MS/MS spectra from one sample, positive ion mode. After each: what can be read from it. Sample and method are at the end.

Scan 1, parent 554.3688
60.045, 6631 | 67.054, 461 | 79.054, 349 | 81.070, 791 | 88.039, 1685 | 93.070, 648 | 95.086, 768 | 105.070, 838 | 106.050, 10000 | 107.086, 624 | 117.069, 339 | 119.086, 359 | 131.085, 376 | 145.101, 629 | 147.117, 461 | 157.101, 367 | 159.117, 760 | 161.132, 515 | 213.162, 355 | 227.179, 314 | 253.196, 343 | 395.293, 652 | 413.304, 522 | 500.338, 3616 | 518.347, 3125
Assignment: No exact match. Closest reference: Ser-aMCA, CC(CCC(=O)NC(CO)C(=O)O)C1CCC2C3C(O)C(O)C4CC(O)CCC4(C)C3CCC12C ([M+H]+ 496.3269), shifted by +58.0419 (+C3H6O). Ion C30H52NO8+, neutral C30H51NO8. The scaffold is a hypothesis. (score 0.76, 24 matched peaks). Retention 5.4 min.

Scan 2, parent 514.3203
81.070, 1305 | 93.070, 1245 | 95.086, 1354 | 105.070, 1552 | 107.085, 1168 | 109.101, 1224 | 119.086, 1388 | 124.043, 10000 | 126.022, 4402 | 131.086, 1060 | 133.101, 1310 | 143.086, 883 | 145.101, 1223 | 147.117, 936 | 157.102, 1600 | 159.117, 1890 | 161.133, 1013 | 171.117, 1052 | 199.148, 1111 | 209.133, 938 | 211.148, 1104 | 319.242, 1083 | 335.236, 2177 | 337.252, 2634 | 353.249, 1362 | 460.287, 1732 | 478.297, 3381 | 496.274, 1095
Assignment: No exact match. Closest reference: taurohyocholic acid, CC(CCC(=O)NCCS(=O)(=O)O)C1CCC2C3C(O)C(O)C4CC(O)CCC4(C)C3CCC12C ([M+H]+ 516.2990), shifted by -1.9793 (+CH2 -O). Formula C27H47NO6S, [M+H]+. The scaffold is a hypothesis. Retention 5.3 min.

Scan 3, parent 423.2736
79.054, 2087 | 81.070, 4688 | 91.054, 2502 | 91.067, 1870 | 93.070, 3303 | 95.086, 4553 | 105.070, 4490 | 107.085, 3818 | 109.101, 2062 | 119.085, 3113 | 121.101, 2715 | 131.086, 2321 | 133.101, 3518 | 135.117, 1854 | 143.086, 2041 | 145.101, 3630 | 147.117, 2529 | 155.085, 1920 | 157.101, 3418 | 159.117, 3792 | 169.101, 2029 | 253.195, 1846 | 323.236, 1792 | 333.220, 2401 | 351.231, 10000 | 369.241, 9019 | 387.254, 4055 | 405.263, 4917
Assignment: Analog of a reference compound (CC(CCC(=O)O)C1CCC2C3C(=O)C(O)C4CC(O)CCC4(C)C3CCC12C); mass difference +15.9949, +O. Likely C24H38O6, observed as [M+H]+. The formula is firmer than the structure. Retention 5.5 min.

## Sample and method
Organism or sample type: Mus musculus
Instrument: Q Exactive
Preparation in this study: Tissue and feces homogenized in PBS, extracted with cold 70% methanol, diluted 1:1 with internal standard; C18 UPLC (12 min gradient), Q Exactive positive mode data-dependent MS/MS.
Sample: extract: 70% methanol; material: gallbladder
Data set: BAAT knockout mouse metabolome
